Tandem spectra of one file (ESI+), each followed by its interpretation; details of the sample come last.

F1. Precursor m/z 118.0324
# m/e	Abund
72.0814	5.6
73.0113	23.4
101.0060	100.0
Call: Ion formula C4H8NOS+; adduct and structure open. RT 6.1 min.

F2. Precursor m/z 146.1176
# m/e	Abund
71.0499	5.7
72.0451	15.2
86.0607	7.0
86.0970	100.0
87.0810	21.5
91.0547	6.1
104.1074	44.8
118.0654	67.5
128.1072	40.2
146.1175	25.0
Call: Ion formula C7H16NO2+; adduct and structure open. RT 6.2 min.

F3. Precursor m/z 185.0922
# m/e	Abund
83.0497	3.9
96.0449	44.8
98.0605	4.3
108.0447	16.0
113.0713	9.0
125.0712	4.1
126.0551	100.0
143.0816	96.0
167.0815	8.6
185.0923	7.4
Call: Ion formula C8H13N2O3+; adduct and structure open. RT 6.2 min.

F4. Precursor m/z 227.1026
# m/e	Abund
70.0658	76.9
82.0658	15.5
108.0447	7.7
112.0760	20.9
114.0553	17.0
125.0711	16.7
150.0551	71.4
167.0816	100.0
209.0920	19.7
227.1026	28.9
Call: Ion formula C10H15N2O4+; adduct and structure open. RT 6.2 min.

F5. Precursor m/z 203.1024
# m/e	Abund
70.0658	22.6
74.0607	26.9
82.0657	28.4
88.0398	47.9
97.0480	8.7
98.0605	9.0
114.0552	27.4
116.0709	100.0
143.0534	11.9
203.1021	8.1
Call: Ion formula C8H15N2O4+; adduct and structure open. RT 6.3 min.
Structure candidates for C8H14N2O4 [M+H]+, most likely first: 0.20 Ser-Pro, NC(CO)C(=O)N1CCCC1C(=O)O | 0.80 none of these

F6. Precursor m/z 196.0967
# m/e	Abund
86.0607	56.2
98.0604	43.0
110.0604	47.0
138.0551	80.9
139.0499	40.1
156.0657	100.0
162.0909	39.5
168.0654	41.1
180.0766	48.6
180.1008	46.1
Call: Ion formula C10H14NO3+; adduct and structure open. RT 6.3 min.

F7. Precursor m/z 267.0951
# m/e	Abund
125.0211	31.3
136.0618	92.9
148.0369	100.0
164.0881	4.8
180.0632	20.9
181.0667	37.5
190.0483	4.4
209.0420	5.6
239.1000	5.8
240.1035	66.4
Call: C10H16N2NaO5+; most likely C10H16N2O5 as [M+Na]+. No structure assigned. This ion alone may not settle the call. RT 6.3 min.

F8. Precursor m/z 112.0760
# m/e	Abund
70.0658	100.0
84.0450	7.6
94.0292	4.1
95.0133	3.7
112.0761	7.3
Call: Ion formula C6H10NO+; adduct and structure open. RT 6.4 min.

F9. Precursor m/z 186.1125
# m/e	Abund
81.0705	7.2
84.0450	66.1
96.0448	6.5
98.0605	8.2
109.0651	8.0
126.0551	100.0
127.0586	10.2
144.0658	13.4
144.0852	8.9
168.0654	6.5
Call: Ion formula C9H16NO3+; adduct and structure open. RT 6.4 min.

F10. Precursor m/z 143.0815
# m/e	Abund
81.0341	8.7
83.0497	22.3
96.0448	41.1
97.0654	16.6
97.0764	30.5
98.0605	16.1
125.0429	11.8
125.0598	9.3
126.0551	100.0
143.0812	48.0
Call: Ion formula C6H11N2O2+; adduct and structure open. RT 6.4 min.

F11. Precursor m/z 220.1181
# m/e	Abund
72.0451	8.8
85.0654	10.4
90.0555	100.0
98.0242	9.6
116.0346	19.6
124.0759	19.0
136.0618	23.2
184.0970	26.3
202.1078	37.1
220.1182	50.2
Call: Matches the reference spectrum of pantothenic acid. Formula C9H17NO5, ion [M+H]+, structure CC(C)(CO)C(O)C(=O)NCCC(=O)O. Regioisomers cannot be ruled out by MS2. Class: Organic oxygen compounds / Organooxygen compounds. RT 6.4 min.

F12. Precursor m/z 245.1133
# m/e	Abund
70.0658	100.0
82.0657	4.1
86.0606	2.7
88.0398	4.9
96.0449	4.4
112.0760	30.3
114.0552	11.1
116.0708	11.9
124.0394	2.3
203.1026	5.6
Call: C10H17N2O5+; most likely C10H16N2O5 as [M+H]+. No structure assigned. Likely class: Carboxylic acids and derivatives. RT 6.4 min.
Structure candidates for C10H16N2O5 [M+H]+, most likely first: 0.09 CC(=O)N1CCCC1C(=O)NC(CO)C(=O)O (in silico) | 0.03 Prolylglutamic acid, O=C(O)CCC(NC(=O)C1CCCN1)C(=O)O | 0.88 none of these

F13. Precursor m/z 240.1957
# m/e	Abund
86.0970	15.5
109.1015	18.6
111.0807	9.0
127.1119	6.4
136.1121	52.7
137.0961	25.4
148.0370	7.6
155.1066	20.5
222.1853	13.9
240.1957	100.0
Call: Ion formula C14H26NO2+; adduct and structure open. RT 6.5 min.

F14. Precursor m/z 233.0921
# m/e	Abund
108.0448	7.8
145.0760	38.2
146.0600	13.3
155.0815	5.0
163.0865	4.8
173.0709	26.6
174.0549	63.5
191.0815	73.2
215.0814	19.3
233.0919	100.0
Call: C12H13N2O3+; most likely C12H12N2O3 as [M+H]+. No structure assigned. RT 6.5 min.

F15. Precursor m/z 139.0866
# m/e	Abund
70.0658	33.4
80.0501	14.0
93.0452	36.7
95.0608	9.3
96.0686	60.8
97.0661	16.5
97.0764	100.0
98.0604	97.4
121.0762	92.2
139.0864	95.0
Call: Ion formula C7H11N2O+; adduct and structure open. RT 6.5 min.

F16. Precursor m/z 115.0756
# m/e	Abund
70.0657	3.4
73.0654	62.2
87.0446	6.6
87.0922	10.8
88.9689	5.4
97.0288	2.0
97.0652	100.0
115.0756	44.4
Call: C6H11O2+; most likely C6H10O2 as [M+H]+. No structure assigned. RT 6.6 min.
Structure candidates for C6H10O2 [M+H]+, most likely first: 0.18 5-Hexanolide, CC1CCCC(=O)O1 | 0.08 3-hexenoic acid, CCC=CCC(=O)O | 0.04 Hexane-2,5-dione, CC(=O)CCC(C)=O | 0.03 4-ethyl-4-methyloxetan-2-one, CCC1(C)CC(=O)O1 | 0.03 Gamma-Caprolactone, CCC1CCC(=O)O1 | 0.64 none of these

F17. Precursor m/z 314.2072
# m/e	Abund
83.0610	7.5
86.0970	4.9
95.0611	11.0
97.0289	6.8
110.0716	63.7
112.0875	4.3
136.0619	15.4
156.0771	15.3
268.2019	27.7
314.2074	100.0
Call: Ion formula C15H28N3O4+; adduct and structure open. RT 6.6 min.

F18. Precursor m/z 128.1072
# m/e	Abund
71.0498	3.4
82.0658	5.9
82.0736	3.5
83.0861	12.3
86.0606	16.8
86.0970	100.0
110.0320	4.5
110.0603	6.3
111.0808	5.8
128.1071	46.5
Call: Ion formula C7H14NO+; adduct and structure open. RT 6.6 min.

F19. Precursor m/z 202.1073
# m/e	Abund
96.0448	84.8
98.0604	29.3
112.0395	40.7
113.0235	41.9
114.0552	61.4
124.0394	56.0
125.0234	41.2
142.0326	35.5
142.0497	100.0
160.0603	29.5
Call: Ion formula C9H16NO4+; adduct and structure open. RT 6.7 min.

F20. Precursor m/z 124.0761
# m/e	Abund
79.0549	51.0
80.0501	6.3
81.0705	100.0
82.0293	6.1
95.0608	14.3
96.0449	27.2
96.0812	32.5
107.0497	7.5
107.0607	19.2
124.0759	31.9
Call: Ion formula C7H10NO+; adduct and structure open. RT 6.8 min.

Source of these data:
Organism: Streptomyces sp. 11-1-2
Instrument: Q Exactive
Sample metadata: material: agar culture ethyl acetate extract; time: 14 days; genotype: wild type; strain: 11-1-2; medium: yeast extract-malt extract-starch agar
Study: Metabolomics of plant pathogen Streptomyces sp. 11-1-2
Tags: Streptomyces, Phytotoxin, Plant pathogen, metabolomics
